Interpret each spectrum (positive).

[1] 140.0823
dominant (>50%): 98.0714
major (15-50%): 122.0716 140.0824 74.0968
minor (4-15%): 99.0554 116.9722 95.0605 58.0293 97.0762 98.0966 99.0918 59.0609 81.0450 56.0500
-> C6H10N3O+; most likely C6H9N3O as [M+H]+. No structure assigned. Likely class: Organonitrogen compounds. Eluted at 427 s.
Peaks:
56.0500 C3H6N+ (C3H4N2O lost)
58.0293 C2H4NO+ (C4H6N2 lost)
59.0609 C2H7N2+ (C4H3NO lost)
81.0450 C4H5N2+ (C2H5NO lost)
95.0605 C5H7N2+ (CH3NO lost)
97.0762 C5H9N2+ (HNCO lost)
98.0714 C4H8N3+ (C2H2O lost)
99.0554 C4H7N2O+ (C2H3N lost)
122.0716 C6H8N3+ (H2O lost)
140.0824 precursor

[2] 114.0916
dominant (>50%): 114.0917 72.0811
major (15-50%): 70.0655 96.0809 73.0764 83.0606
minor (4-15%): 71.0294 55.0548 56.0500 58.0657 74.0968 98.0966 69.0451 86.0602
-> The ion is C6H12NO+. Eluted at 399 s.
Peaks:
55.0548 C4H7+ (C2H5NO lost)
56.0500 C3H6N+ (C3H6O lost)
58.0657 C3H8N+ (C3H4O lost)
70.0655 C4H8N+ (C2H4O lost)
72.0811 C4H10N+ (C2H2O lost)
86.0602 C4H8NO+ (C2H4 lost)
96.0809 C6H10N+ (H2O lost)
114.0917 precursor

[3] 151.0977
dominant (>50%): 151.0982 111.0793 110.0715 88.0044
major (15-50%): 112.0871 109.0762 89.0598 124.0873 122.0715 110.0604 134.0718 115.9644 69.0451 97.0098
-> The ion is C7H11N4+. Eluted at 416 s.
Peaks:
69.0451 C3H5N2+ (C4H6N2 lost)
109.0762 C6H9N2+ (CH2N2 lost)
110.0715 C5H8N3+ (C2H3N lost)
112.0871 C5H10N3+ (C2HN lost)
122.0715 C6H8N3+ (CH3N lost)
124.0873 C6H10N3+ (HCN lost)
134.0718 C7H8N3+ (NH3 lost)
151.0982 precursor

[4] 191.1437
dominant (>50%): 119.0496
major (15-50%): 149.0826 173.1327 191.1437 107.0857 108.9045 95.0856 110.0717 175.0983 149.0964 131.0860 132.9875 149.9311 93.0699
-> The ion is C13H19O+. Eluted at 418 s.
Peaks:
93.0699 C7H9+ (C6H10O lost)
95.0856 C7H11+ (C6H8O lost)
107.0857 C8H11+ (C5H8O lost)
119.0496 C8H7O+ (C5H12 lost)
131.0860 C10H11+ (C3H8O lost)
149.0964 C10H13O+ (C3H6 lost)
173.1327 C13H17+ (H2O lost)
191.1437 precursor

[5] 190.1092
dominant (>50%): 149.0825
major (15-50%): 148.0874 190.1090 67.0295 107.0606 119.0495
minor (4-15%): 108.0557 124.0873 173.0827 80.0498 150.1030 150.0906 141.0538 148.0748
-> The ion is C9H12N5+. Eluted at 430 s.
Peaks:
67.0295 C3H3N2+
80.0498 C5H6N+
107.0606 C6H7N2+ (C3H5N3 lost)
108.0557 C5H6N3+ (C4H6N2 lost)
124.0873 C6H10N3+ (C3H2N2 lost)
148.0874 C8H10N3+ (CH2N2 lost)
149.0825 C7H9N4+ (C2H3N lost)
150.1030 C8H12N3+ (CN2 lost)
173.0827 C9H9N4+ (NH3 lost)
190.1090 precursor

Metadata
Organism or sample type: Homo sapiens
MS platform: Q Exactive
Study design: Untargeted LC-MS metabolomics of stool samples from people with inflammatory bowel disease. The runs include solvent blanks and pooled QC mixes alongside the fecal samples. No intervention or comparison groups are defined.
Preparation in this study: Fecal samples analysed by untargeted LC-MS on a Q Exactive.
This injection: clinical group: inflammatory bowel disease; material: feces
Study: IBD Stool Samples Metabolomics
Tags: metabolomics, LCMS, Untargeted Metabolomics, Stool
